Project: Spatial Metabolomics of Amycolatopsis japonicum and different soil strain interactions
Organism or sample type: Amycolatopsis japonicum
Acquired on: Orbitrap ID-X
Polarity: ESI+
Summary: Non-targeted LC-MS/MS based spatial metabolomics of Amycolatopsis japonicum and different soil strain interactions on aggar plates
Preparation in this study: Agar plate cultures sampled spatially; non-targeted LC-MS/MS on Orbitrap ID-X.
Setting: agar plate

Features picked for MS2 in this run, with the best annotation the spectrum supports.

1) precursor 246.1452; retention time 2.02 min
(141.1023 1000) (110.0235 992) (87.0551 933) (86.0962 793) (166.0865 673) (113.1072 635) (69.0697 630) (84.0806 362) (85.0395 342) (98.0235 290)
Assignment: Likely formula C10H19N3O4 ([M+H]+, ion C10H20N3O4+).
Structure candidates for C10H19N3O4 [M+H]+, most likely first: Asparaginyl-Isoleucine, CCC(C)C(NC(=O)C(N)CC(N)=O)C(=O)O (0.18) | Asn-Leu, CC(C)CC(NC(=O)C(N)CC(N)=O)C(=O)O (0.04) | something else (0.78)
Assigned peaks: 69.0697 C5H9+ | 84.0806 C5H10N+ | 85.0395 C3H5N2O+ | 86.0962 C5H12N+ | 87.0551 C3H7N2O+ | 98.0235 C4H4NO2+ | 110.0235 C5H4NO2+ | 113.1072 C6H13N2+ | 141.1023 C7H13N2O+ | 166.0865 C9H12NO2+

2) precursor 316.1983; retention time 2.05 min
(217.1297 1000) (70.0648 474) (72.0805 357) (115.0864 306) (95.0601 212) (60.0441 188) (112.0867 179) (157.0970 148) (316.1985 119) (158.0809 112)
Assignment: Likely formula C13H25N5O4 ([M+H]+, ion C13H26N5O4+).
Structure candidates for C13H25N5O4 [M+H]+, most likely first: CC(=O)NC(CCCN=C(N)N)C(=O)NC(C(=O)O)C(C)C (0.20) | something else (0.80)
Assigned peaks: 60.0441 C2H6NO+ | 70.0648 C4H8N+ | 72.0805 C4H10N+ | 95.0601 C5H7N2+ | 112.0867 C5H10N3+ | 115.0864 C5H11N2O+ | 157.0970 C7H13N2O2+ | 158.0809 C7H12NO3+ | 217.1297 C8H17N4O3+ | 316.1985 precursor

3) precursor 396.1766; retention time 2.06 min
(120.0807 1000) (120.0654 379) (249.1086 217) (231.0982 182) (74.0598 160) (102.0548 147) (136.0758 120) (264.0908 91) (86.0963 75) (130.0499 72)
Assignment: Likely formula C18H25N3O7 ([M+H]+, ion C18H26N3O7+).
Structure candidates for C18H25N3O7 [M+H]+, most likely first: CC(O)C(NC(=O)CCC(NC(=O)C(N)Cc1ccccc1)C(=O)O)C(=O)O (in silico) (0.12) | Phe-Glu-Thr, CC(O)C(NC(=O)C(CCC(=O)O)NC(=O)C(N)Cc1ccccc1)C(=O)O (0.03) | something else (0.85)
Assigned peaks: 74.0598 C3H8NO+ | 86.0963 C5H12N+ | 102.0548 C4H8NO2+ | 120.0654 C4H10NO3+ | 120.0807 C8H10N+ | 130.0499 C5H8NO3+ | 136.0758 C8H10NO+ | 231.0982 C9H15N2O5+ | 249.1086 C9H17N2O6+

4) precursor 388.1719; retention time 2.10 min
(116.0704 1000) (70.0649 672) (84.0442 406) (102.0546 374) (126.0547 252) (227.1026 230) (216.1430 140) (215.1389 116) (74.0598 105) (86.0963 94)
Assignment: Likely formula C16H25N3O8 ([M+H]+, ion C16H26N3O8+).
Assigned peaks: 70.0649 C4H8N+ | 74.0598 C3H8NO+ | 84.0442 C4H6NO+ | 86.0963 C5H12N+ | 102.0546 C4H8NO2+ | 116.0704 C5H10NO2+ | 126.0547 C6H8NO2+ | 215.1389 C10H19N2O3+ | 227.1026 C10H15N2O4+

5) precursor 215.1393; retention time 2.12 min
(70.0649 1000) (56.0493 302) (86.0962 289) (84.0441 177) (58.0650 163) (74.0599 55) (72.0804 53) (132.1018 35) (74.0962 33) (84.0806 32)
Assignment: C10H18N2O3, [M+H]+: H-Pro-Val-OH or an isomer (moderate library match). CC(C)C(NC(=O)C1CCCN1)C(=O)O.
Assigned peaks: 70.0649 C4H8N+ | 72.0804 C4H10N+ | 74.0599 C3H8NO+ | 74.0962 C4H12N+ | 84.0441 C4H6NO+ | 84.0806 C5H10N+ | 86.0962 C5H12N+

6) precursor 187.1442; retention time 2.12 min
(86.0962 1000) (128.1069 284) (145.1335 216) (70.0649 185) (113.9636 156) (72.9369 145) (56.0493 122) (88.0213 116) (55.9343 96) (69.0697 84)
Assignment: The ion is C9H19N2O2+. Possibly formed in the source.
Assigned peaks: 56.0493 C3H6N+ | 69.0697 C5H9+ | 70.0649 C4H8N+ | 86.0962 C5H12N+ | 128.1069 C7H14NO+ | 145.1335 C7H17N2O+

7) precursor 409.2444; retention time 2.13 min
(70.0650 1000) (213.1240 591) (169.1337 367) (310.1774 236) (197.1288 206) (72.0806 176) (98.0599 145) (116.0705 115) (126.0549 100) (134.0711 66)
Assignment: Likely formula C20H32N4O5 ([M+H]+, ion C20H33N4O5+).
Structure candidates for C20H32N4O5 [M+H]+, most likely first: CC(C)C(N)C(=O)N1CCCC1C(=O)N1CCCC1C(=O)N1CCCC1C(=O)O (in silico) (0.22) | something else (0.78)
Assigned peaks: 70.0650 C4H8N+ | 72.0806 C4H10N+ | 98.0599 C5H8NO+ | 116.0705 C5H10NO2+ | 126.0549 C6H8NO2+ | 134.0711 C7H8N3+ | 169.1337 C9H17N2O+ | 197.1288 C10H17N2O2+ | 213.1240 C10H17N2O3+

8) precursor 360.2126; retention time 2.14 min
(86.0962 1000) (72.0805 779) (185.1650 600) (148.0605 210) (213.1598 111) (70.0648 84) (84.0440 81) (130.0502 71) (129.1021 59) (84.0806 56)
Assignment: Likely formula C16H29N3O6 ([M+H]+, ion C16H30N3O6+).
Structure candidates for C16H29N3O6 [M+H]+, most likely first: Ile-Val-Glu, CCC(C)C(N)C(=O)NC(C(=O)NC(CCC(=O)O)C(=O)O)C(C)C (0.48) | Leu-Val-Glu, CC(C)CC(N)C(=O)NC(C(=O)NC(CCC(=O)O)C(=O)O)C(C)C (0.06) | Val-Ile-Glu, CCC(C)C(NC(=O)C(N)C(C)C)C(=O)NC(CCC(=O)O)C(=O)O (0.04) | something else (0.42)
Assigned peaks: 70.0648 C4H8N+ | 72.0805 C4H10N+ | 84.0440 C4H6NO+ | 84.0806 C5H10N+ | 86.0962 C5H12N+ | 129.1021 C6H13N2O+ | 130.0502 C5H8NO3+ | 148.0605 C5H10NO4+ | 185.1650 C10H21N2O+ | 213.1598 C11H21N2O2+

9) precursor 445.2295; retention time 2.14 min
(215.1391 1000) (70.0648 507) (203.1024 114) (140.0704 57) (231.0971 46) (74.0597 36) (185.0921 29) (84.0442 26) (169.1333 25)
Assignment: Likely formula C19H32N4O8 ([M+H]+, ion C19H33N4O8+).
Structure candidates for C19H32N4O8 [M+H]+, most likely first: CC(C)C(NC(=O)C1CCCN1C(=O)C(CCC(=O)O)NC(=O)C(N)C(C)O)C(=O)O (in silico) (0.16) | something else (0.84)
Assigned peaks: 70.0648 C4H8N+ | 140.0704 C7H10NO2+ | 203.1024 C8H15N2O4+ | 215.1391 C10H19N2O3+ | 231.0971 C9H15N2O5+

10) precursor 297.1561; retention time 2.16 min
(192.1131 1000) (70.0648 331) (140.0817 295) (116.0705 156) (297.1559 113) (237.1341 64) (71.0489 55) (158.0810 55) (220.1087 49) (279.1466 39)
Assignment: Likely formula C13H20N4O4 ([M+H]+, ion C13H21N4O4+).
Structure candidates for C13H20N4O4 [M+H]+, most likely first: CC(=O)NC(CCCNc1nc(C)c(O)c(C)n1)C(=O)O (in silico) (0.12) | CC(=O)NC(CCCNc1nc(C)cc(CO)n1)C(=O)O (in silico) (0.08) | something else (0.80)
Assigned peaks: 70.0648 C4H8N+ | 71.0489 C4H7O+ | 116.0705 C5H10NO2+ | 140.0817 C6H10N3O+ | 158.0810 C7H12NO3+ | 192.1131 C10H14N3O+ | 220.1087 C11H14N3O2+ | 237.1341 C11H17N4O2+ | 297.1559 precursor

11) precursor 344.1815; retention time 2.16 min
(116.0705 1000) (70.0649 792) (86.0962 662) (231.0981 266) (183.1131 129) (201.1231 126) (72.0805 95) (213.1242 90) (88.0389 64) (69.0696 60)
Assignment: Likely formula C15H25N3O6 ([M+H]+, ion C15H26N3O6+).
Structure candidates for C15H25N3O6 [M+H]+, most likely first: Ile-Asp-Pro, CCC(C)C(N)C(=O)NC(CC(=O)O)C(=O)N1CCCC1C(=O)O (0.49) | Leu-Asp-Pro, CC(C)CC(N)C(=O)NC(CC(=O)O)C(=O)N1CCCC1C(=O)O (0.11) | something else (0.40)
Assigned peaks: 69.0696 C5H9+ | 70.0649 C4H8N+ | 72.0805 C4H10N+ | 86.0962 C5H12N+ | 88.0389 C3H6NO2+ | 116.0705 C5H10NO2+ | 183.1131 C9H15N2O2+ | 201.1231 C9H17N2O3+ | 213.1242 C10H17N2O3+ | 231.0981 C9H15N2O5+

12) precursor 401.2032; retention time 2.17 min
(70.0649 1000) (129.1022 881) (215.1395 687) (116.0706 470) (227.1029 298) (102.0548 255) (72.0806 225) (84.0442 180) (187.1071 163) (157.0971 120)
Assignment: Likely formula C17H28N4O7 ([M+H]+, ion C17H29N4O7+).
Structure candidates for C17H28N4O7 [M+H]+, most likely first: CC(C)C(NC(=O)C1CCCN1C(=O)C(CCC(=O)O)NC(=O)CN)C(=O)O (in silico) (0.13) | something else (0.87)
Assigned peaks: 70.0649 C4H8N+ | 72.0806 C4H10N+ | 84.0442 C4H6NO+ | 102.0548 C4H8NO2+ | 116.0706 C5H10NO2+ | 129.1022 C6H13N2O+ | 157.0971 C7H13N2O2+ | 187.1071 C8H15N2O3+ | 215.1395 C10H19N2O3+ | 227.1029 C10H15N2O4+

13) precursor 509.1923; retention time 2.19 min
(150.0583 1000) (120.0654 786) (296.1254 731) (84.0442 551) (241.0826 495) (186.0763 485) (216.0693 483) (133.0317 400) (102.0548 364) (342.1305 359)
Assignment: Likely formula C19H32N4O10S ([M+H]+, ion C19H33N4O10S+).
Assigned peaks: 84.0442 C4H6NO+ | 102.0548 C4H8NO2+ | 120.0654 C4H10NO3+ | 133.0317 C5H9O2S+ | 150.0583 C5H12NO2S+ | 186.0763 C8H12NO4+ | 216.0693 C9H14NO3S+ | 241.0826 C10H13N2O5+

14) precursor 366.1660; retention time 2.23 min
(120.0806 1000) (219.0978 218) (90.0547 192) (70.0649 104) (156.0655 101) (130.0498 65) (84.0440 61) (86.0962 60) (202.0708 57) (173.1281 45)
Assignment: Likely formula C17H23N3O6 ([M+H]+, ion C17H24N3O6+).
Structure candidates for C17H23N3O6 [M+H]+, most likely first: CC(NC(=O)CCC(NC(=O)C(N)Cc1ccccc1)C(=O)O)C(=O)O (in silico) (0.16) | something else (0.84)
Assigned peaks: 70.0649 C4H8N+ | 84.0440 C4H6NO+ | 86.0962 C5H12N+ | 90.0547 C3H8NO2+ | 120.0806 C8H10N+ | 130.0498 C5H8NO3+ | 156.0655 C7H10NO3+ | 173.1281 C8H17N2O2+ | 202.0708 C8H12NO5+ | 219.0978 C8H15N2O5+

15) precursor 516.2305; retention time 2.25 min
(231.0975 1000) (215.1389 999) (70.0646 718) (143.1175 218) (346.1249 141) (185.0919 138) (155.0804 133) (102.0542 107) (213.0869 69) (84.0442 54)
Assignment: Likely formula C21H33N5O10 ([M+H]+, ion C21H34N5O10+).
Assigned peaks: 70.0646 C4H8N+ | 84.0442 C4H6NO+ | 102.0542 C4H8NO2+ | 143.1175 C7H15N2O+ | 155.0804 C5H9N5O+• | 185.0919 C8H13N2O3+ | 213.0869 C9H13N2O4+ | 215.1389 C10H19N2O3+ | 231.0975 C9H15N2O5+ | 346.1249 C13H20N3O8+

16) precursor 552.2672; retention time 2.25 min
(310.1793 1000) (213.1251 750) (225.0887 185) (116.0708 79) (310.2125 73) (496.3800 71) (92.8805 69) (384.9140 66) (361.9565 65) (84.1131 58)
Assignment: Unknown.

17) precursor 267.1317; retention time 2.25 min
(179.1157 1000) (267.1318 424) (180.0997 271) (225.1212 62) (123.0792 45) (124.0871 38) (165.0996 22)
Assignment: Likely formula C11H20N2O4 ([M+Na]+, ion C11H20N2NaO4+).
Structure candidates for C11H20N2O4 [M+Na]+, most likely first: CC(=O)NCCCCCC(NC(C)=O)C(=O)O (in silico) (0.08) | CC(=O)NC(CCCCN(C)C(C)=O)C(=O)O (in silico) (0.07) | something else (0.85)
Assigned peaks: 179.1157 C8H16N2NaO+ | 180.0997 C8H15NNaO2+ | 225.1212 C9H18N2NaO3+ | 267.1318 precursor

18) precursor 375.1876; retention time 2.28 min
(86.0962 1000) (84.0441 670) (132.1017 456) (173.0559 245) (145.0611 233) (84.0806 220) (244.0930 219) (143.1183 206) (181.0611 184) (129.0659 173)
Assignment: Likely formula C15H26N4O7 ([M+H]+, ion C15H27N4O7+).
Assigned peaks: 84.0441 C4H6NO+ | 84.0806 C5H10N+ | 86.0962 C5H12N+ | 129.0659 C5H9N2O2+ | 132.1017 C6H14NO2+ | 143.1183 C7H15N2O+ | 145.0611 C5H9N2O3+ | 173.0559 C6H9N2O4+ | 181.0611 C8H9N2O3+ | 244.0930 C9H14N3O5+

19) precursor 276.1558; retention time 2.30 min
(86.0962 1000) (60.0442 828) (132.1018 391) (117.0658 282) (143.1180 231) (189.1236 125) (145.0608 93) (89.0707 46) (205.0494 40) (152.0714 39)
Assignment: Likely formula C11H21N3O5 ([M+H]+, ion C11H22N3O5+).
Structure candidates for C11H21N3O5 [M+H]+, most likely first: Ser-Gly-Leu, CC(C)CC(NC(=O)CNC(=O)C(N)CO)C(=O)O (0.45) | Ser-Gly-Ile, CCC(C)C(NC(=O)CNC(=O)C(N)CO)C(=O)O (0.05) | something else (0.50)
Assigned peaks: 60.0442 C2H6NO+ | 86.0962 C5H12N+ | 89.0707 C3H9N2O+ | 117.0658 C4H9N2O2+ | 132.1018 C6H14NO2+ | 143.1180 C7H15N2O+ | 145.0608 C5H9N2O3+ | 189.1236 C8H17N2O3+

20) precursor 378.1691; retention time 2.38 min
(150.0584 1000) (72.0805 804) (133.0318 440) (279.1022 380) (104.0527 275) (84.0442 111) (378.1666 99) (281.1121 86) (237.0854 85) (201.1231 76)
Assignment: Likely formula C15H27N3O6S ([M+H]+, ion C15H28N3O6S+).
Structure candidates for C15H27N3O6S [M+H]+, most likely first: CSCCC(NC(=O)CCC(NC(=O)C(N)C(C)C)C(=O)O)C(=O)O (in silico) (0.22) | something else (0.78)
Assigned peaks: 72.0805 C4H10N+ | 84.0442 C4H6NO+ | 104.0527 C4H10NS+ | 133.0318 C5H9O2S+ | 150.0584 C5H12NO2S+ | 201.1231 C9H17N2O3+ | 281.1121 C13H17N2O5+ | 378.1666 precursor

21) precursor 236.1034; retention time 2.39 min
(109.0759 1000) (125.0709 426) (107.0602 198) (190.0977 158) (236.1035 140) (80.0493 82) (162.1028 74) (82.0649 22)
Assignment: Likely formula C11H13N3O3 ([M+H]+, ion C11H14N3O3+).
Structure candidates for C11H13N3O3 [M+H]+, most likely first: Cc1cnc(CN2C(=O)CCC2C(=O)O)cn1 (in silico) (0.14) | Cc1nccnc1CN1C(=O)CCC1C(=O)O (in silico) (0.03) | something else (0.83)
Assigned peaks: 80.0493 C5H6N+ | 107.0602 C6H7N2+ | 109.0759 C6H9N2+ | 125.0709 C6H9N2O+ | 162.1028 C9H12N3+ | 190.0977 C10H12N3O+ | 236.1035 precursor

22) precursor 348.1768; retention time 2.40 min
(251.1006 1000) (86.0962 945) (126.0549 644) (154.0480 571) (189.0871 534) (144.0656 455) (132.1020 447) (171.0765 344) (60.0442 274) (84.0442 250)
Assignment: Likely formula C14H25N3O7 ([M+H]+, ion C14H26N3O7+).
Assigned peaks: 60.0442 C2H6NO+ | 84.0442 C4H6NO+ | 86.0962 C5H12N+ | 126.0549 C6H8NO2+ | 132.1020 C6H14NO2+ | 144.0656 C6H10NO3+ | 171.0765 C7H11N2O3+ | 189.0871 C7H13N2O4+

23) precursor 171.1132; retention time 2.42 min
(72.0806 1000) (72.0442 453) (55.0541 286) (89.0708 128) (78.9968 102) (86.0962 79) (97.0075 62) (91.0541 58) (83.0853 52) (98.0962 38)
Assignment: The ion is C8H15N2O2+. Possibly formed in the source.
Assigned peaks: 55.0541 C4H7+ | 72.0442 C3H6NO+ | 72.0806 C4H10N+ | 83.0853 C6H11+ | 86.0962 C5H12N+ | 89.0708 C3H9N2O+ | 91.0541 C7H7+

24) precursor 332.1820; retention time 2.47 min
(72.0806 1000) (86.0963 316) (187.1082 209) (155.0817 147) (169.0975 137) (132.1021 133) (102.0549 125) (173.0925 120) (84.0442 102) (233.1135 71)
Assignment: Likely formula C14H25N3O6 ([M+H]+, ion C14H26N3O6+).
Assigned peaks: 72.0806 C4H10N+ | 84.0442 C4H6NO+ | 86.0963 C5H12N+ | 102.0549 C4H8NO2+ | 132.1021 C6H14NO2+ | 155.0817 C7H11N2O2+ | 169.0975 C8H13N2O2+ | 173.0925 C7H13N2O3+ | 187.1082 C8H15N2O3+ | 233.1135 C9H17N2O5+

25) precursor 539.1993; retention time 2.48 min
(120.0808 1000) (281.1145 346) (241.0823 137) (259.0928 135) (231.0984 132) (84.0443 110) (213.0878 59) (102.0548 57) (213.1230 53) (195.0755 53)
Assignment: Likely formula C23H30N4O11 ([M+H]+, ion C23H31N4O11+). Likely class: Polypeptides.
Structure candidates for C23H30N4O11 [M+H]+, most likely first: NC(CCC(=O)O)C(=O)NC(CCC(=O)O)C(=O)NC(Cc1ccccc1)C(=O)NC(CC(=O)O)C(=O)O (in silico) (0.17) | something else (0.83)
Assigned peaks: 84.0443 C4H6NO+ | 102.0548 C4H8NO2+ | 120.0808 C8H10N+ | 195.0755 C9H11N2O3+ | 213.1230 C10H17N2O3+ | 241.0823 C10H13N2O5+ | 259.0928 C10H15N2O6+

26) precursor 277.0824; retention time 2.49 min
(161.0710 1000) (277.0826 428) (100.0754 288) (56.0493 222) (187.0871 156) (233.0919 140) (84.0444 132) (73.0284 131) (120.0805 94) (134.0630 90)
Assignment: Likely formula C13H12N2O5 ([M+H]+, ion C13H13N2O5+).
Structure candidates for C13H12N2O5 [M+H]+, most likely first: Cc1nc2ccccc2c(=O)n1C(CC(=O)O)C(=O)O (in silico) (0.11) | something else (0.89)
Assigned peaks: 56.0493 C3H6N+ | 73.0284 C3H5O2+ | 84.0444 C4H6NO+ | 120.0805 C8H10N+ | 161.0710 C9H9N2O+ | 187.0871 C11H11N2O+ | 233.0919 C12H13N2O3+ | 277.0826 precursor

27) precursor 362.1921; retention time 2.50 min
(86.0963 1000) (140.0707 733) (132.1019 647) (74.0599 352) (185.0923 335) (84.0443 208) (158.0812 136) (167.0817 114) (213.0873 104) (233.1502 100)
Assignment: Likely formula C15H27N3O7 ([M+H]+, ion C15H28N3O7+).
Structure candidates for C15H27N3O7 [M+H]+, most likely first: Glu-Thr-Leu, CC(C)CC(NC(=O)C(NC(=O)C(N)CCC(=O)O)C(C)O)C(=O)O (0.07) | Glu-Thr-Ile, CCC(C)C(NC(=O)C(NC(=O)C(N)CCC(=O)O)C(C)O)C(=O)O (0.04) | something else (0.89)
Assigned peaks: 74.0599 C3H8NO+ | 84.0443 C4H6NO+ | 86.0963 C5H12N+ | 132.1019 C6H14NO2+ | 140.0707 C7H10NO2+ | 158.0812 C7H12NO3+ | 167.0817 C8H11N2O2+ | 185.0923 C8H13N2O3+ | 213.0873 C9H13N2O4+ | 233.1502 C10H21N2O4+

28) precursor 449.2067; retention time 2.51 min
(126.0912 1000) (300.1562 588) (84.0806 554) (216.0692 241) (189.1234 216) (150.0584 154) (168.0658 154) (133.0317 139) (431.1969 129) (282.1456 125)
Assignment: Likely formula C18H32N4O7S ([M+H]+, ion C18H33N4O7S+).
Structure candidates for C18H32N4O7S [M+H]+, most likely first: CSCCC(NC(=O)CCC(N)C(=O)NC(CCCCNC(C)=O)C(=O)O)C(=O)O (in silico) (0.13) | something else (0.87)
Assigned peaks: 84.0806 C5H10N+ | 126.0912 C7H12NO+ | 133.0317 C5H9O2S+ | 150.0584 C5H12NO2S+ | 168.0658 C8H10NO3+ | 189.1234 C8H17N2O3+ | 216.0692 C9H14NO3S+ | 431.1969 C18H31N4O6S+

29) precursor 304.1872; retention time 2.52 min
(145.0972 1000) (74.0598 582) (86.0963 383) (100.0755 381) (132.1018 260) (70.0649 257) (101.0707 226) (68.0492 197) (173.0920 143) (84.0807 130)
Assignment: Likely formula C13H25N3O5 ([M+H]+, ion C13H26N3O5+). Likely class: Polypeptides.
Structure candidates for C13H25N3O5 [M+H]+, most likely first: Ala-Thr-Leu, CC(C)CC(NC(=O)C(NC(=O)C(C)N)C(C)O)C(=O)O (0.10) | Thr-Ala-Leu, CC(C)CC(NC(=O)C(C)NC(=O)C(N)C(C)O)C(=O)O (0.06) | Ala-Thr-Ile, CCC(C)C(NC(=O)C(NC(=O)C(C)N)C(C)O)C(=O)O (0.04) | something else (0.80)
Assigned peaks: 68.0492 C4H6N+ | 70.0649 C4H8N+ | 74.0598 C3H8NO+ | 84.0807 C5H10N+ | 86.0963 C5H12N+ | 100.0755 C5H10NO+ | 101.0707 C4H9N2O+ | 132.1018 C6H14NO2+ | 145.0972 C6H13N2O2+ | 173.0920 C7H13N2O3+

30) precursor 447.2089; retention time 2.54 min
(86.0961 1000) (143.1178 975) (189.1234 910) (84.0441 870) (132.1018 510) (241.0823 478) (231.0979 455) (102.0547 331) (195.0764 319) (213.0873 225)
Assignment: Likely formula C18H30N4O9 ([M+H]+, ion C18H31N4O9+).
Assigned peaks: 84.0441 C4H6NO+ | 86.0961 C5H12N+ | 102.0547 C4H8NO2+ | 132.1018 C6H14NO2+ | 143.1178 C7H15N2O+ | 189.1234 C8H17N2O3+ | 195.0764 C9H11N2O3+ | 213.0873 C9H13N2O4+ | 231.0979 C9H15N2O5+ | 241.0823 C10H13N2O5+
